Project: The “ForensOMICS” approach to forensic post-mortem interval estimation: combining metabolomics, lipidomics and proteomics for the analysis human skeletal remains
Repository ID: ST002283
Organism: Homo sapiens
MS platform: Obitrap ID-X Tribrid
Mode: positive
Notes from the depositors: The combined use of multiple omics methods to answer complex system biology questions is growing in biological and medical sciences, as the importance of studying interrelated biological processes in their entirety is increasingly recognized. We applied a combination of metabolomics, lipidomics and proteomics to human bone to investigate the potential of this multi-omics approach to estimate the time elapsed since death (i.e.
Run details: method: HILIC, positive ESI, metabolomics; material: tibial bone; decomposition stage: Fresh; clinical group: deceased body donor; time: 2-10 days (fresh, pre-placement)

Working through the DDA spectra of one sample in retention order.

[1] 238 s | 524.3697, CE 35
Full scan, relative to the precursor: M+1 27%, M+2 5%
>50% | 104.106 [C5H14NO+] / 184.073 [C5H15NO4P+] / 524.369 [C26H55NO7P+ (precursor)]
15-50% | 86.096 [C5H12N+]
4-15% | 124.999 [C2H6O4P+] / 506.358 [C26H53NO6P+]
<4% | 89.059 / 133.085 / 258.109 / 341.304
Annotation: [M+H]+ of LPC 18:0, C26H54NO7P (rule-based lipid annotation).

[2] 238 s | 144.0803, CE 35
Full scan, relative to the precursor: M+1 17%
>50% | 144.080 [C10H10N+ (precursor)]
15-50% | 117.069 [C9H9+]
4-15% | 84.080 / 91.054 [C7H7+] / 115.054 [C9H7+] / 117.057 [C8H7N+•]
<4% | 57.033 / 98.096 / 112.087 / 128.049 [C9H6N+]
Annotation: The ion is C10H10N+.

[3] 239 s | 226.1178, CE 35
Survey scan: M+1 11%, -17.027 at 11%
>50% | 70.065 [C4H8N+] / 98.059 [C5H8NO+]
15-50% | 126.054 [C6H8NO2+] / 148.036 / 181.096 [C9H13N2O2+] / 226.118 [C10H16N3O3+ (precursor)]
4-15% | 67.918 / 129.066 [C5H9N2O2+] / 133.919 / 212.198
Annotation: The ion is C10H16N3O3+.

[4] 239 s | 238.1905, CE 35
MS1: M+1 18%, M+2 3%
>50% | 82.065 [C5H8N+] / 114.091 [C6H12NO+] / 238.190 [C13H24N3O+ (precursor)]
15-50% | 72.080 [C4H10N+] / 84.080 [C5H10N+] / 108.080 [C7H10N+]
4-15% | 55.054 [C4H7+] / 70.065 [C4H8N+] / 80.049 [C5H6N+] / 179.154 [C11H19N2+]
Annotation: Tentative composition C13H24N3O+.
Ranked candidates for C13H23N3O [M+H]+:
- CC(=O)NCCCCNCCCn1cccc1 (in silico) 0.13
- N-cyclohexyl-N'-(2-(4-morpholinyl)ethyl)carbodiimide, C(=NCCN1CCOCC1)=NC1CCCCC1 0.07
- not listed 0.80

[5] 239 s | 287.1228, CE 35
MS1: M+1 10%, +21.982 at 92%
>50% | 128.070 [C6H10NO2+]
4-15% | 70.065 [C4H8N+] / 84.080 [C5H10N+] / 255.096 [C11H15N2O5+]
<4% | 59.060 / 68.049 / 82.065 / 93.871 / 239.998 / 250.939
Annotation: Likely formula C12H18N2O6 ([M+H]+, ion C12H19N2O6+).
Ranked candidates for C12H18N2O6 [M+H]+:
- COC(=O)N1CCCC1C(=O)N1CCOC(C(=O)O)C1 (in silico) 0.12
- not listed 0.88

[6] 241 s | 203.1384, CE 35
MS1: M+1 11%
>50% | 55.054 [C4H7+] / 61.039 / 83.049 [C5H7O+] / 89.034 [C2H5N2O2+] / 125.095 [C8H13O+] / 142.122 [C8H16NO+] / 203.138 [C9H19N2O3+ (precursor)]
15-50% | 81.069 [C6H9+] / 85.039 [C3H5N2O+] / 107.085 [C8H11+]
Annotation: Likely formula C9H18N2O3 ([M+H]+, ion C9H19N2O3+).

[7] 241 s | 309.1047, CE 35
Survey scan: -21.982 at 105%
>50% | 196.057 [C7H11NNaO4+] / 309.105 [C12H18N2NaO6+ (precursor)]
15-50% | 59.049 [C3H7O+]
4-15% | 92.061 [C7H8+•] / 156.169 / 224.137 / 273.096
Annotation: Likely formula C12H18N2O6 ([M+Na]+, ion C12H18N2NaO6+). Another ion of the same compound would help confirm this.

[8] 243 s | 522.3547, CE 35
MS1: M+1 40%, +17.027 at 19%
>50% | 104.106 [C5H14NO+] / 184.072 [C5H15NO4P+] / 522.354 [C26H53NO7P+ (precursor)]
15-50% | 86.096 [C5H12N+] / 124.999 [C2H6O4P+]
4-15% | 89.059 / 133.085 / 504.344 [C26H51NO6P+] / 516.065
Annotation: Level 3: LPC 18:1 | C26H52NO7P | [M+H]+.

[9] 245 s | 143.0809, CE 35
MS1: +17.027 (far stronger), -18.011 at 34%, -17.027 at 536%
>50% | 59.049 [C3H7O+] / 101.059 [C5H9O2+]
15-50% | 143.081 [C6H11N2O2+ (precursor)]
4-15% | 79.996 / 98.059 [C5H8NO+] / 128.008
Annotation: Likely formula C6H10N2O2 ([M+H]+, ion C6H11N2O2+).

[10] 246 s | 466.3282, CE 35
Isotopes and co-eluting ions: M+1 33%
>50% | 294.314 [C20H40N+] / 466.328 [C23H49NO6P+ (precursor)]
15-50% | 312.325 [C20H42NO+] / 448.317 [C23H47NO5P+]
4-15% | 70.065 [C4H8N+] / 84.080 [C5H10N+] / 134.012 / 155.010 [C3H8O5P+]
Annotation: Likely formula C23H48NO6P ([M+H]+, ion C23H49NO6P+).

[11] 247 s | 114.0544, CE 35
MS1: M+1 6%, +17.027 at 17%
>50% | 86.060 [C4H8NO+]
4-15% | 55.018 [C3H3O+] / 114.054 [C5H8NO2+ (precursor)]
<4% | 59.978 / 68.049 / 79.054
Annotation: The ion is C5H8NO2+.
Ranked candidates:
- 5-aminolevulinic acid, NCC(=O)CCC(=O)O as [M+H-H2O]+ 0.22
- N=C1CCCC(=O)O1 as [M+H]+ (in silico) 0.08
- Glutarimide, O=C1CCCC(=O)N1 as [M+H]+ 0.07
- not listed 0.63

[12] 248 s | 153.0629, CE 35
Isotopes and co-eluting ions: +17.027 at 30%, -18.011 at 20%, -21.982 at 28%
>50% | 68.049 [C4H6N+] / 125.071
15-50% | 69.021 / 147.952
Annotation: The ion is C5H10N2NaO2+. Another ion of the same compound would help confirm this.
